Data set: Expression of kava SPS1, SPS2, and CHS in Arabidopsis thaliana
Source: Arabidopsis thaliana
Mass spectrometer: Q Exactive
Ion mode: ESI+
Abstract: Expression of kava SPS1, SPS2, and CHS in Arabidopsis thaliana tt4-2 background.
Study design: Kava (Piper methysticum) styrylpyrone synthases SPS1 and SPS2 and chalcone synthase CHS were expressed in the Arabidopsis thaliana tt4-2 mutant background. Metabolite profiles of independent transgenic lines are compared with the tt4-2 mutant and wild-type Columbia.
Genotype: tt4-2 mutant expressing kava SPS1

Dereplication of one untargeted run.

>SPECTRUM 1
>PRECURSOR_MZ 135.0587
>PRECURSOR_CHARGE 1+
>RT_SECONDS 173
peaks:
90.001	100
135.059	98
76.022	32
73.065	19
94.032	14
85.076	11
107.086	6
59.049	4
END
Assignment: Likely formula C4H10N2OS ([M+H]+, ion C4H11N2OS+). Estimated probability 0.99.
Peak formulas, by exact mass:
- 135.059 = C4H11N2OS+ (precursor)
- 94.032 = C2H8NOS+ (C2H3N lost)
- 90.001 = C2H4NOS+ (C2H7N lost)
- 85.076 = C4H9N2+ (H2OS lost)
- 76.022 = C2H6NS+ (C2H5NO lost)
- 73.065 = C4H9O+ (H2N2S lost)
- 59.049 = C3H7O+ (CH4N2S lost)

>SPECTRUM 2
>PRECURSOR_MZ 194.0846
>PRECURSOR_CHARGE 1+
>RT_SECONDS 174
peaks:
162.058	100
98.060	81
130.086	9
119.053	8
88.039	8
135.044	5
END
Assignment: Likely formula C7H15NO3S ([M+H]+, ion C7H16NO3S+). Estimated probability 0.97.
Chance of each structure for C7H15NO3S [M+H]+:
- COC(=O)NCCCC[S+](C)[O-] (in silico): 0.15
- none of these: 0.85
Peak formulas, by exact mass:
- 162.058 = C6H12NO2S+ (CH4O lost)
- 130.086 = C6H12NO2+ (CH4OS lost)
- 119.053 = C5H11OS+ (C2H5NO2 lost)
- 98.060 = C5H8NO+ (C2H8O2S lost)
- 88.039 = C3H6NO2+

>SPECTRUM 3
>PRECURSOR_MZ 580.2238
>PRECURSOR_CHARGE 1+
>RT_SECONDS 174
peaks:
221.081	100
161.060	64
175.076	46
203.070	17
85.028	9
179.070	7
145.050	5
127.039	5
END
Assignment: Likely formula C24H34O15 ([M+NH4]+, ion C24H38NO15+). Estimated probability 0.99.
Peak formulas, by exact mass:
- 221.081 = C12H13O4+
- 203.070 = C12H11O3+
- 179.070 = C10H11O3+
- 175.076 = C11H11O2+
- 161.060 = C10H9O2+
- 145.050 = C6H9O4+
- 127.039 = C6H7O3+
- 85.028 = C4H5O2+

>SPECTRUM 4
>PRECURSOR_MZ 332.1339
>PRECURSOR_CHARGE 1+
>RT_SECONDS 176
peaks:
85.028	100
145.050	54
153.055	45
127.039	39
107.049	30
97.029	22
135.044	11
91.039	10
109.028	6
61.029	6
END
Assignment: Composition C14H22NO8+; not identified further. Likely class: Organooxygen compounds. Estimated probability 1.00.
Peak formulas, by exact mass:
- 153.055 = C8H9O3+
- 145.050 = C6H9O4+
- 135.044 = C8H7O2+
- 127.039 = C6H7O3+
- 109.028 = C6H5O2+
- 107.049 = C7H7O+
- 97.029 = C5H5O2+
- 91.039 = C3H7O3+
- 85.028 = C4H5O2+
- 61.029 = C2H5O2+

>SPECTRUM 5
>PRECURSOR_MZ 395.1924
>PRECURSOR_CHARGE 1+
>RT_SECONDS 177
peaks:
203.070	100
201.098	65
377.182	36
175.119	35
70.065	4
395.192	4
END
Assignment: Likely formula C18H26N4O6 ([M+H]+, ion C18H27N4O6+). Likely class: Carboxylic acids and derivatives. Estimated probability 0.95.
Chance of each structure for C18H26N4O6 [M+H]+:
- COc1cc(C=CC(O)CC(=O)NC(CCCNC(=N)N)C(=O)O)ccc1O (in silico): 0.15
- none of these: 0.85
Peak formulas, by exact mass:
- 395.192 = C18H27N4O6+ (precursor)
- 377.182 = C18H25N4O5+ (H2O lost)
- 203.070 = C12H11O3+
- 201.098 = C7H13N4O3+
- 175.119 = C6H15N4O2+
- 70.065 = C4H8N+

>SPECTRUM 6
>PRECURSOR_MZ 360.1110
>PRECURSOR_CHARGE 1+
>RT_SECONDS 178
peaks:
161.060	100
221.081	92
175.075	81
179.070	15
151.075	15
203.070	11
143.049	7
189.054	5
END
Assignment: Level 4: C15H22NO7S+.
Peak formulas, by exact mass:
- 221.081 = C12H13O4+
- 203.070 = C12H11O3+
- 189.054 = C11H9O3+
- 179.070 = C10H11O3+
- 175.075 = C11H11O2+
- 161.060 = C10H9O2+
- 151.075 = C9H11O2+
- 143.049 = C10H7O+

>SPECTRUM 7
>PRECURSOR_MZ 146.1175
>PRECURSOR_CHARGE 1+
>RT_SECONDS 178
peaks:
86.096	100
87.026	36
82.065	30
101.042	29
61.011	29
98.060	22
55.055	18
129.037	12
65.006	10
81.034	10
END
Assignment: Composition C7H16NO2+; not identified further. Likely class: Carboxylic acids and derivatives. Estimated probability 1.00.
Peak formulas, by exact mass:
- 98.060 = C5H8NO+ (C2H8O lost)
- 86.096 = C5H12N+ (C2H4O2 lost)
- 82.065 = C5H8N+ (C2H8O2 lost)
- 55.055 = C4H7+ (C3H9NO2 lost)

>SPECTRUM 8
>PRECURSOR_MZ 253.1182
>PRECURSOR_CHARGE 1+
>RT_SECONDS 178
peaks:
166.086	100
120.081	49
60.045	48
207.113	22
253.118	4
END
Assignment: Formula C12H16N2O4, ion [M+H]+. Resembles Ser-phe (NC(CO)C(=O)NC(Cc1ccccc1)C(=O)O) but not peak for peak; possibly an isomer. (Organic acids and derivatives > Carboxylic acids and derivatives).
Peak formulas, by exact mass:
- 253.118 = C12H17N2O4+ (precursor)
- 207.113 = C11H15N2O2+ (CH2O2 lost)
- 166.086 = C9H12NO2+ (C3H5NO2 lost)
- 120.081 = C8H10N+
- 60.045 = C2H6NO+
